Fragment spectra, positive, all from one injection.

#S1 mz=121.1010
strong (>30%): 93.070 [C7H9+ loss of C2H4] 105.070 [C8H9+ loss of CH4]
medium (5-30%): 79.054 [C6H7+ loss of C3H6] 91.054 [C7H7+ loss of C2H6] 121.101
weak (<5%): 53.039 55.054 65.039 67.054 94.065 94.073 95.049 103.054
The ion is C9H13+. (p = 1.00). Elutes at 0.7 min.

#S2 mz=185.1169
strong (>30%): 57.070 [C4H9+] 81.070 [C6H9+] 102.055 102.091 121.101 167.106 [C10H15O2+ loss of H2O] 185.117 [precursor]
medium (5-30%): 60.045 67.054 [C5H7+] 79.054 [C6H7+] 84.960 85.028 [C4H5O2+] 93.070 [C7H9+ loss of C3H8O3] 95.085 [C7H11+ loss of C3H6O3] 97.065 [C6H9O+ loss of C4H8O2] 109.065 [C7H9O+ loss of C3H8O2] 111.044 [C6H7O2+ loss of C4H10O] 122.104 123.117 [C9H15+ loss of CH2O3] 125.023 125.059 [C7H9O2+ loss of C3H8O] 128.107 139.075 [C8H11O2+ loss of C2H6O] 139.111 [C9H15O+ loss of CH2O2] 149.096 [C10H13O+ loss of 2 H2O] 153.018 167.070 167.997
Likely formula C10H16O3 ([M+H]+, ion C10H17O3+). (p = 0.95). Elutes at 1.0 min.

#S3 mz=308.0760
strong (>30%): 109.028 [C6H5O2+] 137.023 [C7H5O3+]
medium (5-30%): 81.033 [C5H5O+] 108.044 [C6H6NO+] 119.016 121.101 136.062 147.011 154.049 [C7H8NO3+] 229.091 308.075 [precursor]
weak (<5%): 79.054 81.070 91.021 93.070 [C7H9+] 95.085 110.032 119.086 127.039 137.096 138.026 147.080 153.018 155.034 205.081 267.119 290.161 291.050 [C14H11O7+ loss of NH3]
The ion is C14H14NO7+. (p = 0.99). Elutes at 0.8 min.

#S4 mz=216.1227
strong (>30%): 135.080 [C9H11O+ loss of CH7NO3] 163.075 [C10H11O2+ loss of 2 H2O + NH3] 181.086 [C10H13O3+ loss of H2O + NH3] 199.096 [C10H15O4+ loss of NH3]
medium (5-30%): 67.054 [C5H7+] 79.054 [C6H7+] 91.054 [C7H7+] 93.070 [C7H9+] 95.049 [C6H7O+] 107.085 [C8H11+] 109.065 [C7H9O+] 109.101 [C8H13+] 113.059 [C6H9O2+] 117.070 [C9H9+ loss of CH9NO4] 119.085 [C9H11+ loss of CH7NO4] 123.080 [C8H11O+ loss of C2H7NO3] 137.096 [C9H13O+ loss of CH5NO3] 151.075 [C9H11O2+ loss of CH7NO2] 153.091 [C9H13O2+ loss of CH5NO2] 155.034 155.070 [C8H11O3+ loss of C2H7NO] 165.091 169.086 [C9H13O3+ loss of CH5NO] 171.101 [C9H15O3+ loss of CH3NO] 179.070 183.101 197.081 201.112
The ion is C10H18NO4+. (p = 1.00). Elutes at 0.7 min.

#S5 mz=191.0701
strong (>30%): 163.075 [C10H11O2+ loss of CO] 191.070 [precursor]
medium (5-30%): 121.065 [C8H9O+ loss of C3H2O2]
weak (<5%): 91.054 93.070 95.085 105.070 111.080 122.068 135.080 [C9H11O+ loss of C2O2] 145.065 147.080 155.107 164.078 167.976 173.059 174.016 174.054 176.046
The ion is C11H11O3+. (p = 1.00). Elutes at 0.9 min.

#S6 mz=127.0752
strong (>30%): 81.070 [C6H9+ loss of CH2O2] 109.065 [C7H9O+ loss of H2O]
medium (5-30%): 57.034 [C3H5O+ loss of C4H6O] 67.054 [C5H7+ loss of C2H4O2] 79.054 [C6H7+ loss of CH4O2] 81.033 [C5H5O+ loss of C2H6O] 85.065 [C5H9O+ loss of C2H2O] 109.028 127.075 [precursor]
weak (<5%): 53.039 55.054 69.033 71.049 82.065 82.073 83.049 84.044 85.028 95.049 97.065 99.044 99.080 [C6H11O+ loss of CO] 110.024 110.060 110.068
Likely formula C7H10O2 ([M+H]+, ion C7H11O2+). (p = 0.88). Elutes at 0.5 min.

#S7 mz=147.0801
strong (>30%): 91.054 [C7H7+ loss of C3H4O] 119.085 [C9H11+ loss of CO] 147.080 [precursor]
medium (5-30%): 117.070 [C9H9+ loss of CH2O] 129.070 [C10H9+ loss of H2O]
weak (<5%): 55.018 [C3H3O+ loss of C7H8] 60.045 69.033 [C4H5O+ loss of C6H6] 79.054 [C6H7+ loss of C4H4O] 82.073 84.044 86.060 86.096 92.057 93.070 [C7H9+ loss of C3H2O] 103.054 [C8H7+ loss of C2H4O] 105.070 [C8H9+ loss of C2H2O] 107.049 [C7H7O+ loss of C3H4] 111.080 118.065 118.073 119.049 [C8H7O+ loss of C2H4] 120.088 128.062 130.073 132.057 137.096 145.064
The ion is C10H11O+. (p = 1.00). Elutes at 0.5 min.

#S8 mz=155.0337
strong (>30%): 81.033 [C5H5O+ loss of C2H2O3] 109.028 [C6H5O2+ loss of CH2O2]
medium (5-30%): 53.039 [C4H5+] 71.013 [C3H3O2+ loss of C4H4O2] 127.039 [C6H7O3+ loss of CO] 137.023 [C7H5O3+ loss of H2O] 155.034 [precursor]
weak (<5%): 67.054 82.037 85.028 93.070 95.085 97.065 109.101 110.032 111.080 113.964 137.096 138.027
The ion is C7H7O4+. (p = 1.00). Elutes at 0.9 min.

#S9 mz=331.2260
strong (>30%): 109.028 [C6H5O2+] 331.226 [precursor]
medium (5-30%): 69.070 [C5H9+] 79.054 [C6H7+] 81.033 [C5H5O+] 81.070 [C6H9+] 93.070 [C7H9+] 95.085 [C7H11+] 109.101 [C8H13+] 113.059 [C6H9O2+] 121.101 123.044 [C7H7O2+] 133.101 [C10H13+] 136.061 137.023 [C7H5O3+] 141.054 [C7H9O3+] 201.111 211.147 [C16H19+] 223.147 224.155 [C17H20+•] 239.143 257.153 [C17H21O2+ loss of C4H10O] 277.194 [C21H25+ loss of 3 H2O] 290.161 291.008 295.205 [C21H27O+ loss of 2 H2O] 299.074 313.215 [C21H29O2+ loss of H2O]
The ion is C21H31O3+. (p = 1.00). Elutes at 0.7 min.

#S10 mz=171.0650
strong (>30%): 111.008 [C5H3O3+ loss of C3H8O] 111.044 [C6H7O2+ loss of C2H4O2] 153.054 [C8H9O3+ loss of H2O] 153.091 171.065 [precursor]
medium (5-30%): 67.054 [C5H7+] 69.033 [C4H5O+] 72.044 79.054 [C6H7+ loss of C2H4O4] 81.070 [C6H9+ loss of C2H2O4] 83.013 [C4H3O2+ loss of C4H8O2] 83.049 [C5H7O+ loss of C3H4O3] 85.028 [C4H5O2+ loss of C4H6O2] 89.071 93.070 [C7H9+ loss of CH2O4] 95.049 [C6H7O+ loss of C2H4O3] 97.028 [C5H5O2+ loss of C3H6O2] 97.065 [C6H9O+ loss of C2H2O3] 107.085 109.028 [C6H5O2+ loss of C2H6O2] 109.065 [C7H9O+ loss of CH2O3] 111.080 125.060 [C7H9O2+ loss of CH2O2] 125.096 127.039 [C6H7O3+ loss of C2H4O] 135.080 139.039 [C7H7O3+ loss of CH4O] 148.977
Likely formula C8H10O4 ([M+H]+, ion C8H11O4+). (p = 0.88). Elutes at 0.8 min.
Ranked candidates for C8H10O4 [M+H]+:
4-hydroxy-6-(2-hydroxypropyl)pyran-2-one, CC(O)Cc1cc(O)cc(=O)o1 (in silico), p=0.11
COc1cc(=O)occ1C(C)O (in silico), p=0.04
3-acetyl-6-methyloxane-2,4-dione, CC(=O)C1C(=O)CC(C)OC1=O, p=0.04
none of these, p=0.81

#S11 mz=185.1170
strong (>30%): 57.070 [C4H9+] 81.070 [C6H9+] 102.055 102.091 121.101 125.023 139.039 167.106 [C10H15O2+ loss of H2O] 185.117 [precursor]
medium (5-30%): 60.045 67.054 [C5H7+] 71.049 [C4H7O+] 79.054 [C6H7+] 84.960 85.028 [C4H5O2+] 93.070 [C7H9+ loss of C3H8O3] 95.085 [C7H11+ loss of C3H6O3] 97.065 [C6H9O+ loss of C4H8O2] 109.065 [C7H9O+ loss of C3H8O2] 123.117 [C9H15+ loss of CH2O3] 125.059 [C7H9O2+ loss of C3H8O] 126.091 139.075 [C8H11O2+ loss of C2H6O] 139.111 [C9H15O+ loss of CH2O2] 140.070 144.102 149.096 [C10H13O+ loss of 2 H2O] 167.070
Likely formula C10H16O3 ([M+H]+, ion C10H17O3+). (p = 0.92). Elutes at 0.5 min.

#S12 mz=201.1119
strong (>30%): 79.054 [C6H7+] 93.070 [C7H9+] 119.085 [C9H11+ loss of CH6O4] 121.101 123.044 [C7H7O2+ loss of C3H10O2] 137.096 [C9H13O+ loss of CH2O2 + H2O] 147.080 [C10H11O+ loss of 3 H2O] 165.091 [C10H13O2+ loss of 2 H2O] 183.101 [C10H15O3+ loss of H2O] 201.112 [precursor]
medium (5-30%): 59.049 [C3H7O+] 67.054 [C5H7+] 69.070 [C5H9+] 91.054 [C7H7+] 95.049 [C6H7O+] 95.085 [C7H11+] 97.028 [C5H5O2+] 97.065 [C6H9O+] 109.065 [C7H9O+ loss of C3H8O3] 109.101 [C8H13+ loss of C2H4O4] 115.039 [C5H7O3+ loss of C5H10O] 121.065 [C8H9O+ loss of C2H8O3] 123.080 [C8H11O+ loss of C2H6O3] 139.075 [C8H11O2+ loss of C2H6O2] 141.054 [C7H9O3+ loss of C3H8O] 155.106 [C9H15O2+ loss of CH2O2] 166.094 184.105
Likely formula C10H16O4 ([M+H]+, ion C10H17O4+). (p = 0.91). Elutes at 0.8 min.

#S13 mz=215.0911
strong (>30%): 155.034 [C7H7O4+ loss of C3H8O] 155.070 [C8H11O3+ loss of C2H4O2]
medium (5-30%): 109.028 [C6H5O2+] 123.080 [C8H11O+ loss of C2H4O4] 137.023 [C7H5O3+ loss of C3H10O2] 137.059 [C8H9O2+ loss of C2H6O3] 137.096 [C9H13O+ loss of CH2O4] 151.075 [C9H11O2+ loss of CH2O2 + H2O] 165.091 179.070 [C10H11O3+ loss of 2 H2O] 197.080 [C10H13O4+ loss of H2O] 197.117 215.091 [precursor]
weak (<5%): 67.054 81.070 93.070 [C7H9+] 95.049 109.065 109.101 [C8H13+] 111.080 119.085 127.039 147.080 156.073 169.085 [C9H13O3+ loss of CH2O2] 172.096 173.044 [C7H9O5+ loss of C3H6] 183.101
Likely formula C10H14O5 ([M+H]+, ion C10H15O5+). (p = 0.91). Elutes at 1.0 min.

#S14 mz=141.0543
strong (>30%): 55.018 [C3H3O+ loss of C4H6O2] 67.054 [C5H7+ loss of C2H2O3] 71.049 [C4H7O+ loss of C3H2O2] 83.049 [C5H7O+ loss of C2H2O2] 95.049 [C6H7O+ loss of CH2O2] 111.044 [C6H7O2+ loss of CH2O] 113.059 [C6H9O2+ loss of CO] 123.044 [C7H7O2+ loss of H2O] 141.054 [precursor]
medium (5-30%): 55.054 [C4H7+ loss of C3H2O3] 57.034 [C3H5O+ loss of C4H4O2] 65.039 [C5H5+ loss of C2H4O3] 69.070 [C5H9+ loss of C2O3] 79.054 [C6H7+ loss of CH2O3] 81.033 [C5H5O+ loss of C2H4O2] 81.070 84.052 85.028 [C4H5O2+ loss of C3H4O] 95.085 97.028 [C5H5O2+ loss of C2H4O] 97.065 [C6H9O+ loss of CO2] 99.044 [C5H7O2+ loss of C2H2O] 100.075 105.033 [C7H5O+ loss of 2 H2O] 109.028 [C6H5O2+ loss of CH4O] 112.047 113.964 123.080
The ion is C7H9O3+. (p = 0.99). Elutes at 0.6 min.

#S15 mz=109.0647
strong (>30%): 53.039 [C4H5+ loss of C3H4O] 79.054 [C6H7+ loss of CH2O] 81.033 [C5H5O+ loss of C2H4] 81.070 [C6H9+ loss of CO] 109.065 [precursor]
medium (5-30%): 67.054 [C5H7+ loss of C2H2O] 87.004 91.054 [C7H7+ loss of H2O] 94.041
weak (<5%): 54.042 55.018 55.055 65.039 66.046 80.050 80.057 82.065 82.073 95.049 107.049
The ion is C7H9O+. (p = 1.00). Elutes at 0.6 min.

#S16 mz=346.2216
strong (>30%): 102.091 [C5H12NO+] 346.222 [precursor]
medium (5-30%): 62.060 [C2H8NO+] 123.117 [C9H15+] 285.098
weak (<5%): 67.054 81.033 81.070 [C6H9+] 84.081 95.049 95.085 101.023 103.094 109.101 121.101 123.044 128.107 132.044 139.039 145.049 [C6H9O4+] 155.034 184.169 201.112 228.083 231.076 286.101 311.077 329.082
Likely formula C17H31NO6 ([M+H]+, ion C17H32NO6+). (p = 0.97). Elutes at 0.9 min.
Ranked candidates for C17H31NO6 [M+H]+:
CC1(C)CC(OC(=O)CCC(=O)OCCO)CC(C)(C)N1CCO (in silico), p=0.16
CC1(C)CC(OCCOC(=O)CCC(=O)O)CC(C)(C)N1CCO (in silico), p=0.05
none of these, p=0.79

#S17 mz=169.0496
strong (>30%): 81.033 [C5H5O+ loss of C3H4O3] 109.028 [C6H5O2+ loss of C2H4O2] 133.076 137.023 [C7H5O3+ loss of CH4O] 151.086 169.049 [precursor]
medium (5-30%): 53.039 [C4H5+] 60.045 67.054 [C5H7+] 71.049 [C4H7O+ loss of C4H2O3] 79.054 [C6H7+ loss of C2H2O4] 81.070 [C6H9+ loss of C2O4] 95.049 [C6H7O+ loss of C2H2O3] 95.085 97.065 [C6H9O+ loss of C2O3] 108.068 109.065 113.059 [C6H9O2+ loss of C2O2] 113.963 115.050 123.044 [C7H7O2+ loss of CH2O2] 123.080 124.075 127.039 [C6H7O3+ loss of C2H2O] 141.055 [C7H9O3+ loss of CO] 151.039 [C8H7O3+ loss of H2O] 151.074 152.070
The ion is C8H9O4+. (p = 1.00). Elutes at 0.6 min.

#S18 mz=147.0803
strong (>30%): 91.054 [C7H7+ loss of C3H4O] 147.080 [precursor]
medium (5-30%): 119.085 [C9H11+ loss of CO] 129.070 [C10H9+ loss of H2O]
weak (<5%): 55.055 56.965 69.034 [C4H5O+ loss of C6H6] 79.054 83.049 92.057 93.070 103.054 [C8H7+ loss of C2H4O] 105.070 [C8H9+ loss of C2H2O] 107.049 [C7H7O+ loss of C3H4] 109.028 110.013 115.054 117.070 [C9H9+ loss of CH2O] 118.065 118.073 119.049 [C8H7O+ loss of C2H4] 120.089 123.964 124.046 129.034 132.057 135.080 137.096
The ion is C10H11O+. (p = 1.00). Elutes at 0.9 min.

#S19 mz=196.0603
strong (>30%): 81.033 [C5H5O+] 109.028 [C6H5O2+ loss of C3H5NO2] 154.050 [C7H8NO3+ loss of C2H2O] 155.034 [C7H7O4+ loss of C2H3N]
medium (5-30%): 70.065 71.013 [C3H3O2+] 81.070 [C6H9+] 108.044 [C6H6NO+ loss of C3H4O3] 109.065 [C7H9O+ loss of C2HNO3] 110.060 [C6H8NO+ loss of C3H2O3] 127.039 [C6H7O3+ loss of C3H3NO] 136.039 [C7H6NO2+ loss of C2H4O2] 137.023 [C7H5O3+ loss of C2H5NO] 137.060 [C8H9O2+ loss of CHNO2] 150.091 151.075 177.054 178.086 179.070
weak (<5%): 53.039 [C4H5+] 110.032 111.044 [C6H7O2+ loss of C3H3NO2] 133.065 149.060 152.070 [C8H10NO2+ loss of CO2] 165.088 179.082 196.060 [precursor]
The ion is C9H10NO4+. (p = 0.97). Elutes at 0.8 min.

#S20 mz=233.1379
strong (>30%): 79.054 [C6H7+] 85.028 [C4H5O2+] 93.070 [C7H9+] 119.085 [C9H11+] 137.096 [C9H13O+ loss of C2H8O4] 147.080 [C10H11O+ loss of CH10O4] 165.091 [C10H13O2+ loss of CH8O3] 183.101 [C10H15O3+ loss of CH6O2] 201.112 [C10H17O4+ loss of CH4O] 217.106 [C10H17O5+ loss of CH4]
medium (5-30%): 74.060 86.096 95.085 [C7H11+] 109.101 [C8H13+] 121.101 123.044 [C7H7O2+] 153.091 [C9H13O2+ loss of C2H8O3] 179.106 [C11H15O2+ loss of 3 H2O] 181.085 [C10H13O3+ loss of CH8O2] 185.012 197.117 [C11H17O3+ loss of 2 H2O] 199.096 [C10H15O4+ loss of CH6O] 200.070 205.085 210.991 215.092 215.126 229.001
Ion C11H21O5+; neutral C11H20O5, RDBE 2; structure open. Elutes at 0.7 min.

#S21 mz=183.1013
strong (>30%): 79.054 [C6H7+] 91.054 [C7H7+ loss of C3H8O3] 93.070 [C7H9+ loss of C3H6O3] 95.049 [C6H7O+ loss of C4H8O2] 119.085 [C9H11+ loss of CH2O2 + H2O] 123.044 [C7H7O2+ loss of C3H8O] 137.096 [C9H13O+ loss of CH2O2] 141.054 [C7H9O3+ loss of C3H6] 147.080 [C10H11O+ loss of 2 H2O] 155.081 165.090 [C10H13O2+ loss of H2O] 165.102 183.100 [precursor]
medium (5-30%): 59.049 [C3H7O+] 67.054 [C5H7+] 81.070 [C6H9+] 95.085 [C7H11+ loss of C3H4O3] 97.065 [C6H9O+ loss of C4H6O2] 109.065 [C7H9O+ loss of C3H6O2] 109.101 [C8H13+ loss of C2H2O3] 113.963 121.065 [C8H9O+ loss of C2H6O2] 121.101 123.080 [C8H11O+ loss of C2H4O2] 125.059 [C7H9O2+ loss of C3H6O] 127.086 139.075 [C8H11O2+ loss of C2H4O] 140.070
The ion is C10H15O3+. (p = 1.00) Possibly an in-source product of S20. Elutes at 0.6 min.

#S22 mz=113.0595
strong (>30%): 67.054 [C5H7+ loss of CH2O2] 71.049 [C4H7O+ loss of C2H2O] 95.049 [C6H7O+ loss of H2O] 113.060 [precursor]
medium (5-30%): 69.033 [C4H5O+ loss of C2H4O] 69.070 [C5H9+ loss of CO2] 72.937 79.054 85.065 [C5H9O+ loss of CO] 90.948 96.081
weak (<5%): 55.018 [C3H3O+ loss of C3H6O] 55.054 [C4H7+ loss of C2H2O2] 57.034 [C3H5O+ loss of C3H4O] 57.070 [C4H9+ loss of C2O2] 65.039 [C5H5+ loss of CH4O2] 68.050 68.058 68.997 [C3HO2+ loss of C3H8] 70.029 72.081 83.049 [C5H7O+ loss of CH2O] 85.028 [C4H5O2+ loss of C2H4] 95.013 95.085 96.008 97.065 108.958
The ion is C6H9O2+. (p = 1.00). Elutes at 1.0 min.

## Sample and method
Source: Alternaria
MS platform: Q Exactive
Study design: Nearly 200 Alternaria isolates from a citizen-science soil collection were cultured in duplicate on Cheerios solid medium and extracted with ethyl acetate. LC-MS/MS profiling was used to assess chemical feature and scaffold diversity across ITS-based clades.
Material: fungal culture extract
Method: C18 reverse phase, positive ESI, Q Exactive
Time: 3 weeks
Extract: ethyl acetate
Title: Chemical and Genetic Fungal Diversity
